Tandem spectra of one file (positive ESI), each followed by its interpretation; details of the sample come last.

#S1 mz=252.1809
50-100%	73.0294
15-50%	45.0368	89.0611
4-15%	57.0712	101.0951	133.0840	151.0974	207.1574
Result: Composition C11H26NO5+; not identified further. Another ion of the same compound would help confirm this. Confidence 0.98. Elutes at 635 s.

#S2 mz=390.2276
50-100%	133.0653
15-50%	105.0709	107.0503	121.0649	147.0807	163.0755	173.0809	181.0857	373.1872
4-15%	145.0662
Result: Composition C22H32NO5+; not identified further. Confidence 0.99. Elutes at 660 s.

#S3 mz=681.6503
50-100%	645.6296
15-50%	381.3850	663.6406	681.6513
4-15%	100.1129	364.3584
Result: Fragments: 663.6406 C42H83N2O3+, 645.6296 C42H81N2O2+, 381.3850 C24H49N2O+, 364.3584 C24H46NO+. C42H85N2O4+; most likely C42H84N2O4 as [M+H]+. No structure assigned. Class: Fatty Acyls. Confidence 0.98. Elutes at 664 s.
Chance of each structure for C42H84N2O4 [M+H]+: CCCCCCC(O)CCCCCCCCCCC(=O)NCCCCCCNC(=O)CCCCCCCCCCC(O)CCCCCC, p=46%; CCCCCCCCC(O)CCCCCCCCC(=O)NCCCCCCNC(=O)CCCCCCCCC(O)CCCCCCCC, p=5%; not listed, p=49%

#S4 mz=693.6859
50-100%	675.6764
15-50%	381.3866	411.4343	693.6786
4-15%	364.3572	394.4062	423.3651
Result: Best ion formula, uncertain: C44H89N2O3+. Confidence 0.68. Elutes at 656 s.

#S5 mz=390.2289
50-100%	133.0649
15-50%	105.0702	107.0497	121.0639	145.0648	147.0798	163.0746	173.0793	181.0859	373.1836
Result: Composition C22H32NO5+; not identified further. Confidence 0.99. Elutes at 639 s.

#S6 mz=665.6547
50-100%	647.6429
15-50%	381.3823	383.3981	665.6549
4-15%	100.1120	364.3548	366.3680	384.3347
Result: C42H85N2O3+; most likely C42H84N2O3 as [M+H]+. No structure assigned. Class: Fatty Acyls. Confidence 1.00. Elutes at 665 s.
Chance of each structure for C42H84N2O3 [M+H]+: CCCCCCCCCCCCCCCCCC(=O)NCCCCCCNC(=O)CCCCCCCCCCC(O)CCCCCC (in silico), p=16%; CCCCCCCCCCCCCCCCCC(=O)NCCCCCCNC(=O)CC(O)CCCCCCCCCCCCCCC (in silico), p=4%; not listed, p=80%

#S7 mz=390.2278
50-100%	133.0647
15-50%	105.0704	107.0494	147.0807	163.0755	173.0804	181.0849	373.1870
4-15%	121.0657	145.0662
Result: Assigned ions: 163.0755 C10H11O2+, 147.0807 C10H11O+, 133.0647 C9H9O+. Composition C22H32NO5+; not identified further. Confidence 0.99. Elutes at 641 s.

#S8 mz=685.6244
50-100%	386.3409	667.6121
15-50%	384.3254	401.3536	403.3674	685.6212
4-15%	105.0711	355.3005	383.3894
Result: C44H81N2O3+; most likely C44H80N2O3 as [M+H]+. No structure assigned. Class: Fatty Acyls. Confidence 0.88. Elutes at 666 s.
Chance of each structure for C44H80N2O3 [M+H]+: CCCCCCCCCCCCCCCCCC(=O)NCc1cccc(CNC(=O)CCCCCCCCCCC(O)CCCCCC)c1, p=12%; CCCCCCCCCCCCCCCCCC(=O)NCc1cccc(CNC(=O)CCCCCCCCCCCCCCCCCO)c1 (in silico), p=3%; not listed, p=85%

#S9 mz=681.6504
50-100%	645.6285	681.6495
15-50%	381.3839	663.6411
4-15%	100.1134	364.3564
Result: C42H85N2O4+; most likely C42H84N2O4 as [M+H]+. No structure assigned. Class: Fatty Acyls. Confidence 0.98. Elutes at 663 s.
Chance of each structure for C42H84N2O4 [M+H]+: CCCCCCC(O)CCCCCCCCCCC(=O)NCCCCCCNC(=O)CCCCCCCCCCC(O)CCCCCC, p=46%; CCCCCCCCC(O)CCCCCCCCC(=O)NCCCCCCNC(=O)CCCCCCCCC(O)CCCCCCCC, p=5%; not listed, p=49%

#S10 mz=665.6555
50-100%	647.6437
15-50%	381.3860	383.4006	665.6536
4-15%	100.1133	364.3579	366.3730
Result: Fragments: 647.6437 C42H83N2O2+, 383.4006 C24H51N2O+, 381.3860 C24H49N2O+, 366.3730 C24H48NO+. C42H85N2O3+; most likely C42H84N2O3 as [M+H]+. No structure assigned. Class: Fatty Acyls. Confidence 1.00. Elutes at 637 s.
Chance of each structure for C42H84N2O3 [M+H]+: CCCCCCCCCCCCCCCCCC(=O)NCCCCCCNC(=O)CCCCCCCCCCC(O)CCCCCC (in silico), p=16%; CCCCCCCCCCCCCCCCCC(=O)NCCCCCCNC(=O)CC(O)CCCCCCCCCCCCCCC (in silico), p=4%; not listed, p=80%

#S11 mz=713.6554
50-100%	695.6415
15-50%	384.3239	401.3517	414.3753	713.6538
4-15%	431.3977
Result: Best ion formula, uncertain: C46H85N2O3+. Confidence 0.65. Elutes at 654 s.

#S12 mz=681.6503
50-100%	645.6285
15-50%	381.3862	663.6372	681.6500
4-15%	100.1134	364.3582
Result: Composition C42H85N2O4+; not identified further. Class: Fatty Acyls. Confidence 0.98. Elutes at 637 s.

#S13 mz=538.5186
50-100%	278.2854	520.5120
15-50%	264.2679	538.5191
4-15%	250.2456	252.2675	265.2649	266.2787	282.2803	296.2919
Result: ceramide; Cer 34:1;O2; C34H67NO3; [M+H]+. Elutes at 667 s.

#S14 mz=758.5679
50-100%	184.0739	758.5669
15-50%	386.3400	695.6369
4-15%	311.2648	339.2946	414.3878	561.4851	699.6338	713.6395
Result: Main product ions: 561.4851 C36H65O4+, 184.0739 C5H15NO4P+. Lipid: PC 34:2 (C42H80NO8P, [M+H]+). Elutes at 647 s.

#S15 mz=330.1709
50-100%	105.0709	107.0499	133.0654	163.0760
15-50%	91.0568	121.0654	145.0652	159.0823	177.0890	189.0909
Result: Tentative: 2,2`-{Methylenebis[(4,1-phenylene)oxymethylene]}bis(oxirane) (C19H20O4, [M+NH4]+), c1cc(OCC2CO2)ccc1Cc1ccc(OCC2CO2)cc1, or a close isomer. Elutes at 664 s.

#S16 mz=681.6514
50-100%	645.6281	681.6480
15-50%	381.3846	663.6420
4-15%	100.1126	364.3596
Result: Composition C42H85N2O4+; not identified further. Class: Fatty Acyls. Confidence 0.98. Elutes at 639 s.

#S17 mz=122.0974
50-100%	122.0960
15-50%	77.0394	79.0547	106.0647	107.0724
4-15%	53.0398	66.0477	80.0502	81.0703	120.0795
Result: Assigned ions: 106.0647 C7H8N+, 80.0502 C5H6N+, 79.0547 C6H7+, 77.0394 C6H5+. C8H12N+; most likely C8H11N as [M+H]+. No structure assigned. Class: Pyridines and derivatives. Confidence 1.00. Elutes at 638 s.
Chance of each structure for C8H11N [M+H]+: 2,4,6-Trimethylpyridine, Cc1cc(C)nc(C)c1, p=28%; 2,3,6-trimethylpyridine, Cc1ccc(C)c(C)n1, p=6%; 2,3,5-Trimethylpyridine, Cc1cnc(C)c(C)c1, p=4%; not listed, p=62%

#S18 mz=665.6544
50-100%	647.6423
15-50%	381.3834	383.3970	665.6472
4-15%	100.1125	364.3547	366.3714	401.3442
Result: C42H85N2O3+; most likely C42H84N2O3 as [M+H]+. No structure assigned. Class: Fatty Acyls. Confidence 1.00. Elutes at 666 s.
Chance of each structure for C42H84N2O3 [M+H]+: CCCCCCCCCCCCCCCCCC(=O)NCCCCCCNC(=O)CCCCCCCCCCC(O)CCCCCC (in silico), p=16%; CCCCCCCCCCCCCCCCCC(=O)NCCCCCCNC(=O)CC(O)CCCCCCCCCCCCCCC (in silico), p=4%; not listed, p=80%

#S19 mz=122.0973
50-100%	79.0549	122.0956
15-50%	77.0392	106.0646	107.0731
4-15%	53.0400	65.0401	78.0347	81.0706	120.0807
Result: C8H12N+; most likely C8H11N as [M+H]+. No structure assigned. Class: Pyridines and derivatives. Confidence 0.99. Elutes at 662 s.
Chance of each structure for C8H11N [M+H]+: 2,4,6-Trimethylpyridine, Cc1cc(C)nc(C)c1, p=28%; 2,3,6-trimethylpyridine, Cc1ccc(C)c(C)n1, p=6%; 2,3,5-Trimethylpyridine, Cc1cnc(C)c(C)c1, p=4%; not listed, p=62%

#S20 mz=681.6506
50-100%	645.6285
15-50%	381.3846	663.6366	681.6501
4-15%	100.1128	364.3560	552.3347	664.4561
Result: C42H85N2O4+; most likely C42H84N2O4 as [M+H]+. No structure assigned. Class: Fatty Acyls. Confidence 0.97. Elutes at 660 s.
Chance of each structure for C42H84N2O4 [M+H]+: CCCCCCC(O)CCCCCCCCCCC(=O)NCCCCCCNC(=O)CCCCCCCCCCC(O)CCCCCC, p=46%; CCCCCCCCC(O)CCCCCCCCC(=O)NCCCCCCNC(=O)CCCCCCCCC(O)CCCCCCCC, p=5%; not listed, p=49%

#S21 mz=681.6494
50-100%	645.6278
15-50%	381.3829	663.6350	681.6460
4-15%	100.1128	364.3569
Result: C42H85N2O4+; most likely C42H84N2O4 as [M+H]+. No structure assigned. Class: Fatty Acyls. Confidence 0.98. Elutes at 635 s.
Chance of each structure for C42H84N2O4 [M+H]+: CCCCCCC(O)CCCCCCCCCCC(=O)NCCCCCCNC(=O)CCCCCCCCCCC(O)CCCCCC, p=46%; CCCCCCCCC(O)CCCCCCCCC(=O)NCCCCCCNC(=O)CCCCCCCCC(O)CCCCCCCC, p=5%; not listed, p=49%

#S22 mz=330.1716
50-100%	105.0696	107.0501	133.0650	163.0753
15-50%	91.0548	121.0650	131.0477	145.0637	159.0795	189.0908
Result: [M+NH4]+ of C19H20O4. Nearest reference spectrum 2,2`-{Methylenebis[(4,1-phenylene)oxymethylene]}bis(oxirane), c1cc(OCC2CO2)ccc1Cc1ccc(OCC2CO2)cc1; the fit is partial, so an isomer is as likely. Elutes at 639 s.

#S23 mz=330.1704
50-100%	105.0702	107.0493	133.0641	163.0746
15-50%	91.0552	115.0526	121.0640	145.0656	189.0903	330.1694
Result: Tentative: 2,2`-{Methylenebis[(4,1-phenylene)oxymethylene]}bis(oxirane) (C19H20O4, [M+NH4]+), c1cc(OCC2CO2)ccc1Cc1ccc(OCC2CO2)cc1, or a close isomer. Elutes at 662 s.

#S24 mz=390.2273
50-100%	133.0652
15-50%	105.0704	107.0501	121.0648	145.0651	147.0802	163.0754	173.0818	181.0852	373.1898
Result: Assigned ions: 181.0852 C10H13O3+, 163.0754 C10H11O2+, 147.0802 C10H11O+, 133.0652 C9H9O+, 107.0501 C7H7O+, 105.0704 C8H9+. Composition C22H32NO5+; not identified further. Confidence 0.99. Elutes at 635 s.

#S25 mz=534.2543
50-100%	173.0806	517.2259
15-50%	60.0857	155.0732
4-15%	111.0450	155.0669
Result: Assigned ions: 517.2259 C20H33N6O10+, 173.0806 C8H13O4+, 111.0450 C6H7O2+. Level 4: C20H36N7O10+. Elutes at 659 s.

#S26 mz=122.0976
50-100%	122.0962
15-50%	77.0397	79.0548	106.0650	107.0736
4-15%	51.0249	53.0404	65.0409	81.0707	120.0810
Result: Fragment formulas: 106.0650 C7H8N+, 81.0707 C6H9+, 79.0548 C6H7+, 77.0397 C6H5+. C8H12N+; most likely C8H11N as [M+H]+. No structure assigned. Class: Pyridines and derivatives. Confidence 0.99. Elutes at 665 s.
Chance of each structure for C8H11N [M+H]+: 2,4,6-Trimethylpyridine, Cc1cc(C)nc(C)c1, p=28%; 2,3,6-trimethylpyridine, Cc1ccc(C)c(C)n1, p=6%; 2,3,5-Trimethylpyridine, Cc1cnc(C)c(C)c1, p=4%; not listed, p=62%

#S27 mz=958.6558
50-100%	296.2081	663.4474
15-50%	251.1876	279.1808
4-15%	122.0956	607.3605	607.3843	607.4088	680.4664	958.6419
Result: No confident match or formula. Elutes at 656 s.

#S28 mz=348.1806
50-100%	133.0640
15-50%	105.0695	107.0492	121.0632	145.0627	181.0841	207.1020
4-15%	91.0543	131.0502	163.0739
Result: Composition C19H26NO5+; not identified further. Confidence 1.00. Elutes at 664 s.

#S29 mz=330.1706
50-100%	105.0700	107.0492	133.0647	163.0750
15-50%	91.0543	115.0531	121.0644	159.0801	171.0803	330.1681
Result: Composition C19H24NO4+; not identified further. Class: Benzene and substituted derivatives. Confidence 1.00. Elutes at 637 s.

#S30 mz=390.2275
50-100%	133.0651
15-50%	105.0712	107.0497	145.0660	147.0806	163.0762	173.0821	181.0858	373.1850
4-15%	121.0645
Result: Fragment formulas: 133.0651 C9H9O+, 107.0497 C7H7O+. Composition C22H32NO5+; not identified further. Confidence 0.99. Elutes at 665 s.

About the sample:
Source given for the study: unidentified soil organisms
Acquired on: TripleTOF 5600
Study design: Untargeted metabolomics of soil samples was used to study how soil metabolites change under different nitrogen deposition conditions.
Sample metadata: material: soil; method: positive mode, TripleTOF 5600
Dataset: Nitrogen deposition soil samples
